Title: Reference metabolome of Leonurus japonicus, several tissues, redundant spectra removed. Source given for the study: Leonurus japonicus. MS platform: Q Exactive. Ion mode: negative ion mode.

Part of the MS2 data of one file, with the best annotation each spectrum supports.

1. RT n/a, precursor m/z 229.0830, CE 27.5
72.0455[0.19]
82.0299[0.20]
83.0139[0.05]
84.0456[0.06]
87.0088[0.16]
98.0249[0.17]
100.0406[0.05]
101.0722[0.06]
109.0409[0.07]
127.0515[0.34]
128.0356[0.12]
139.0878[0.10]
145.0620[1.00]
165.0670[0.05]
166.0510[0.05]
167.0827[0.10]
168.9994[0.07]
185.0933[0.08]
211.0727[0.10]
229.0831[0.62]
Likely formula C9H14N2O5 ([M-H]-, ion C9H13N2O5-). Likely class: Carboxylic acids and derivatives.
Chance of each structure for C9H14N2O5 [M-H]-: NC(=O)CCC(NC(=O)CCC=O)C(=O)O (in silico) 0.15 | other 0.85
Peak formulas, by exact mass: 72.0455 C3H6NO- | 82.0299 C4H4NO- | 83.0139 C4H3O2- | 84.0456 C4H6NO- | 87.0088 C3H3O3- | 98.0249 C4H4NO2- | 100.0406 C4H6NO2- | 101.0722 C4H9N2O- | 109.0409 C5H5N2O- | 127.0515 C5H7N2O2- | 128.0356 C5H6NO3- | 139.0878 C7H11N2O- loss of C2H2O4 | 145.0620 C5H9N2O3- loss of C4H4O2 | 165.0670 C8H9N2O2- loss of CH2O2 + H2O | 166.0510 C8H8NO3- loss of CH5NO2 | 167.0827 C8H11N2O2- loss of CH2O3 | 185.0933 C8H13N2O3- loss of CO2 | 211.0727 C9H11N2O4- loss of H2O | 229.0831 C9H13N2O5- precursor

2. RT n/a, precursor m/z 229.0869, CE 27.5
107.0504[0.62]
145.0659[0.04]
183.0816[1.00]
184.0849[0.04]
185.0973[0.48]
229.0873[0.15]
Ion formula C14H13O3-; adduct and structure open.
Peak formulas, by exact mass: 107.0504 C7H7O- | 145.0659 C10H9O- loss of C4H4O2 | 183.0816 C13H11O- loss of CH2O2 | 185.0973 C13H13O- loss of CO2 | 229.0873 C14H13O3- precursor

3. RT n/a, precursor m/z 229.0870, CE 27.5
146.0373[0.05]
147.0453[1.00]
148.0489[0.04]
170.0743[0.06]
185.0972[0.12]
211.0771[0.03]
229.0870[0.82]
Ion formula C14H13O3-; adduct and structure open.
Peak formulas, by exact mass: 147.0453 C9H7O2- loss of C5H6O | 185.0972 C13H13O- loss of CO2 | 229.0870 C14H13O3- precursor

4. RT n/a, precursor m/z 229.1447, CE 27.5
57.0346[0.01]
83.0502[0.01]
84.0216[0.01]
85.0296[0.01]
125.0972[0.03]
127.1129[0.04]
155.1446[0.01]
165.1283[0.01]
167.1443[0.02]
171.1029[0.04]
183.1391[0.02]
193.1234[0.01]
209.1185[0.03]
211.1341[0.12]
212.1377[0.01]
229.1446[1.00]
Ion formula C12H21O4-; adduct and structure open.
Peak formulas, by exact mass: 57.0346 C3H5O- | 83.0502 C5H7O- | 85.0296 C4H5O2- | 125.0972 C8H13O- | 127.1129 C8H15O- | 155.1446 C10H19O- loss of C2H2O3 | 165.1283 C11H17O- loss of CH2O2 + H2O | 167.1443 C11H19O- loss of CH2O3 | 171.1029 C9H15O3- loss of C3H6O | 183.1391 C11H19O2- loss of CH2O2 | 193.1234 C12H17O2- loss of 2 H2O | 211.1341 C12H19O3- loss of H2O | 229.1446 C12H21O4- precursor

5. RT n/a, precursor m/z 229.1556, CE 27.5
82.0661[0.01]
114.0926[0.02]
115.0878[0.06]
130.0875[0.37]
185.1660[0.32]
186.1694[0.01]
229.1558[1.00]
Likely formula C11H22N2O3 ([M-H]-, ion C11H21N2O3-). Likely class: Carboxylic acids and derivatives.
Chance of each structure for C11H22N2O3 [M-H]-: Valylleucine, CC(C)CC(NC(=O)C(N)C(C)C)C(=O)O 0.19 | ValylIsoleucine, CCC(C)C(NC(=O)C(N)C(C)C)C(=O)O 0.10 | other 0.71
Peak formulas, by exact mass: 114.0926 C6H12NO- | 115.0878 C5H11N2O- | 130.0875 C6H12NO2- loss of C5H9NO | 185.1660 C10H21N2O- loss of CO2 | 229.1558 C11H21N2O3- precursor

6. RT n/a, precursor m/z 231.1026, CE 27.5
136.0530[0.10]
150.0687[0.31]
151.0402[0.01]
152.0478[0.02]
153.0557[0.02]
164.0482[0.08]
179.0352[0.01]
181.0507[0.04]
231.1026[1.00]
Likely formula C14H16O3 ([M-H]-, ion C14H15O3-).
Peak formulas, by exact mass: 136.0530 C8H8O2-• | 150.0687 C9H10O2-• | 153.0557 C8H9O3- loss of C6H6 | 164.0482 C9H8O3-• | 231.1026 C14H15O3- precursor

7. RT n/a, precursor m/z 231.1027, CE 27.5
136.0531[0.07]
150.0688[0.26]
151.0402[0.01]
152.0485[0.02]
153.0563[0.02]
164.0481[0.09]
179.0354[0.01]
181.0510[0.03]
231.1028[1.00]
Likely formula C14H16O3 ([M-H]-, ion C14H15O3-).
Peak formulas, by exact mass: 136.0531 C8H8O2-• | 150.0688 C9H10O2-• | 153.0563 C8H9O3- loss of C6H6 | 164.0481 C9H8O3-• | 231.1028 C14H15O3- precursor

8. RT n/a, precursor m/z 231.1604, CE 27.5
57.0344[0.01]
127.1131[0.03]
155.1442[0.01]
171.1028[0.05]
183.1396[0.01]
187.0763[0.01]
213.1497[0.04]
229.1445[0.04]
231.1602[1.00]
Likely formula C12H24O4 ([M-H]-, ion C12H23O4-).
Chance of each structure for C12H24O4 [M-H]-: 9,10-dihydroxydodecanoic acid, CCC(O)C(O)CCCCCCCC(=O)O 0.22 | O=C(O)CCCCCCCC(O)CCCO (in silico) 0.13 | 9,11-dihydroxydodecanoic acid, CC(O)CC(O)CCCCCCCC(=O)O 0.08 | other 0.57
Peak formulas, by exact mass: 57.0344 C3H5O- | 127.1131 C8H15O- | 155.1442 C10H19O- loss of C2H4O3 | 171.1028 C9H15O3- loss of C3H8O | 183.1396 C11H19O2- loss of CH4O2 | 213.1497 C12H21O3- loss of H2O | 231.1602 C12H23O4- precursor

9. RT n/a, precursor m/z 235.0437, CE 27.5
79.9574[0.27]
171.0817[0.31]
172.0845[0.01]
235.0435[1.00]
Likely formula C12H12O3S ([M-H]-, ion C12H11O3S-).
Chance of each structure for C12H12O3S [M-H]-: 2,3-dimethylnaphthalene-1-sulfonic acid, Cc1cc2ccccc2c(S(=O)(=O)O)c1C 0.13 | 1,8-dimethylnaphthalene-2-sulfonic acid, Cc1cccc2ccc(S(=O)(=O)O)c(C)c12 0.03 | other 0.84
Peak formulas, by exact mass: 171.0817 C12H11O- loss of O2S | 235.0435 C12H11O3S- precursor

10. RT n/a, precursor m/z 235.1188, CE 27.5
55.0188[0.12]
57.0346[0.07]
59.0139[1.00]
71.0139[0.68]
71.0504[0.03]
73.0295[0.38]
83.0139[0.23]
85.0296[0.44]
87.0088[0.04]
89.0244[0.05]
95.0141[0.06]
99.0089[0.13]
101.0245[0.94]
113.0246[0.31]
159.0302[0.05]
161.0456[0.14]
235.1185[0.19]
Likely formula C10H20O6 ([M-H]-, ion C10H19O6-). Likely class: Organooxygen compounds.
Chance of each structure for C10H20O6 [M-H]-: 2-(hydroxymethyl)-6-(2-methylpropoxy)oxane-3,4,5-triol, CC(C)COC1OC(CO)C(O)C(O)C1O 0.08 | Butyl-a-glucopyranoside, CCCCOC1OC(CO)C(O)C(O)C1O 0.05 | 2,5-bis(hydroxymethyl)-2-(2-methylpropoxy)oxolane-3,4-diol, CC(C)COC1(CO)OC(CO)C(O)C1O 0.03 | other 0.84
Peak formulas, by exact mass: 55.0188 C3H3O- | 57.0346 C3H5O- | 59.0139 C2H3O2- | 71.0139 C3H3O2- | 73.0295 C3H5O2- | 83.0139 C4H3O2- | 85.0296 C4H5O2- | 89.0244 C3H5O3- | 95.0141 C5H3O2- | 99.0089 C4H3O3- | 101.0245 C4H5O3- | 113.0246 C5H5O3- | 161.0456 C6H9O5- loss of C4H10O | 235.1185 C10H19O6- precursor

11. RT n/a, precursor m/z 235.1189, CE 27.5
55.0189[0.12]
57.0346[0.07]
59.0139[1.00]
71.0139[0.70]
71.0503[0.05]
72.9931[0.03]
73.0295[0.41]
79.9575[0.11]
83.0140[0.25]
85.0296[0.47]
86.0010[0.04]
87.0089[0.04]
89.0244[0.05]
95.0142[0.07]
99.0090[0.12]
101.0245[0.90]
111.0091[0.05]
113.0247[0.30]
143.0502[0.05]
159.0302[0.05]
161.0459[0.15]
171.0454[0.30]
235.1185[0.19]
Likely formula C10H20O6 ([M-H]-, ion C10H19O6-).
Chance of each structure for C10H20O6 [M-H]-: 2-(hydroxymethyl)-6-(2-methylpropoxy)oxane-3,4,5-triol, CC(C)COC1OC(CO)C(O)C(O)C1O 0.08 | Butyl-a-glucopyranoside, CCCCOC1OC(CO)C(O)C(O)C1O 0.05 | 2,5-bis(hydroxymethyl)-2-(2-methylpropoxy)oxolane-3,4-diol, CC(C)COC1(CO)OC(CO)C(O)C1O 0.03 | other 0.84
Peak formulas, by exact mass: 55.0189 C3H3O- | 57.0346 C3H5O- | 59.0139 C2H3O2- | 71.0139 C3H3O2- | 71.0503 C4H7O- | 73.0295 C3H5O2- | 83.0140 C4H3O2- | 85.0296 C4H5O2- | 87.0089 C3H3O3- | 89.0244 C3H5O3- | 95.0142 C5H3O2- | 99.0090 C4H3O3- | 101.0245 C4H5O3- | 111.0091 C5H3O3- | 113.0247 C5H5O3- | 161.0459 C6H9O5- loss of C4H10O | 235.1185 C10H19O6- precursor

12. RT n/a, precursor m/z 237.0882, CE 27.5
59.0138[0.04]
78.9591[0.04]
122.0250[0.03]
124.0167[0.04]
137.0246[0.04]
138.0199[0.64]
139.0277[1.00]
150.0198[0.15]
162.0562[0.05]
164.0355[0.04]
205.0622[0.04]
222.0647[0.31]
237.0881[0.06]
Likely formula C11H14N2O4 ([M-H]-, ion C11H13N2O4-).
Peak formulas, by exact mass: 138.0199 C6H4NO3- loss of C5H9NO | 139.0277 C6H5NO3-• | 150.0198 C7H4NO3- loss of C4H9NO | 162.0562 C9H8NO2- loss of C2H5NO2 | 164.0355 C8H6NO3- loss of C3H7NO | 222.0647 C10H10N2O4-• | 237.0881 C11H13N2O4- precursor

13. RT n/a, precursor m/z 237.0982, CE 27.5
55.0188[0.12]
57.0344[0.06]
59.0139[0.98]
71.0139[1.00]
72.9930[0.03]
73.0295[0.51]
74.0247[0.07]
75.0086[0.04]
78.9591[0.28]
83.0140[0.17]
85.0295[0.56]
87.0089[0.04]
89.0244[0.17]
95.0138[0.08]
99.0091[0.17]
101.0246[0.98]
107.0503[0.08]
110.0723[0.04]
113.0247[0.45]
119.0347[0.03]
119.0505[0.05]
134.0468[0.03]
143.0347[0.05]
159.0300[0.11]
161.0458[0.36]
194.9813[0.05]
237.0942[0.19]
Ion formula C9H17O7-; adduct and structure open. Likely class: Organooxygen compounds.
Peak formulas, by exact mass: 55.0188 C3H3O- | 57.0344 C3H5O- | 59.0139 C2H3O2- | 71.0139 C3H3O2- | 73.0295 C3H5O2- | 83.0140 C4H3O2- | 85.0295 C4H5O2- | 87.0089 C3H3O3- | 89.0244 C3H5O3- | 95.0138 C5H3O2- | 99.0091 C4H3O3- | 101.0246 C4H5O3- | 107.0503 C7H7O- | 113.0247 C5H5O3- | 119.0505 C8H7O- | 143.0347 C6H7O4- loss of C3H10O3 | 159.0300 C6H7O5- loss of C3H10O2 | 161.0458 C6H9O5- loss of C3H8O2

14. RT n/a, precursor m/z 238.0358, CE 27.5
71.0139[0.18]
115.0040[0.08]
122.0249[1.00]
Likely formula C10H9NO6 ([M-H]-, ion C10H8NO6-).
Peak formulas, by exact mass: 71.0139 C3H3O2- | 115.0040 C4H3O4- | 122.0249 C6H4NO2-

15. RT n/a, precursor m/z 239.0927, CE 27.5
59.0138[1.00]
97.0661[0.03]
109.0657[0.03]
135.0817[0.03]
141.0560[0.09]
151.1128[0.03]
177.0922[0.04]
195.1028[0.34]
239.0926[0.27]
Likely formula C12H16O5 ([M-H]-, ion C12H15O5-).
Chance of each structure for C12H16O5 [M-H]-: O=C(O)CC=CCC1C(=O)CCC1CC(=O)O (in silico) 0.12 | 2-carboxyethyl-5-furanpentanoic acid, O=C(O)CCCCc1ccc(CCC(=O)O)o1 0.07 | O=C(O)CC1CCC2OC3CC2(CCC3=O)O1 0.07 | O=C(O)CC1CCC2OC3CC2(CC2OC23)O1 0.05 | 3-methyl-5-carboxypropyl-2-furanpropanoic acid, Cc1cc(CCCC(=O)O)oc1CCC(=O)O 0.03 | other 0.66
Peak formulas, by exact mass: 59.0138 C2H3O2- | 141.0560 C7H9O3- loss of C5H6O2 | 195.1028 C11H15O3- loss of CO2 | 239.0926 C12H15O5- precursor

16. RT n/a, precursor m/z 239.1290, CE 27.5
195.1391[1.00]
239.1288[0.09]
Likely formula C13H20O4 ([M-H]-, ion C13H19O4-).
Peak formulas, by exact mass: 195.1391 C12H19O2- loss of CO2 | 239.1288 C13H19O4- precursor

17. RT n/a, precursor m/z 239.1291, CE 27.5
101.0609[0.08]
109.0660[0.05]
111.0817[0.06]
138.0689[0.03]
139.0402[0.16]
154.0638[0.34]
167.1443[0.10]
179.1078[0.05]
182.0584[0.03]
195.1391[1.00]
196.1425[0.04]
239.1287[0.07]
Likely formula C13H20O4 ([M-H]-, ion C13H19O4-).
Chance of each structure for C13H20O4 [M-H]-: CC(C)CC(=O)C1=C(O)C(CC(C)C)OC1=O 0.07 | CC(C)(C)C(=O)C1(O)OC(=O)C=C1C(C)(C)C (in silico) 0.07 | other 0.86
Peak formulas, by exact mass: 101.0609 C5H9O2- | 109.0660 C7H9O- | 111.0817 C7H11O- | 139.0402 C7H7O3- | 154.0638 C8H10O3-• | 167.1443 C11H19O- loss of C2O3 | 179.1078 C11H15O2- loss of C2H4O2 | 195.1391 C12H19O2- loss of CO2 | 239.1287 C13H19O4- precursor

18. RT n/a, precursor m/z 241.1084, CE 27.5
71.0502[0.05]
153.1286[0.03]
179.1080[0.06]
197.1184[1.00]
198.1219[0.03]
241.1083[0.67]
Likely formula C12H18O5 ([M-H]-, ion C12H17O5-).
Peak formulas, by exact mass: 71.0502 C4H7O- | 179.1080 C11H15O2- loss of CH2O3 | 197.1184 C11H17O3- loss of CO2 | 241.1083 C12H17O5- precursor
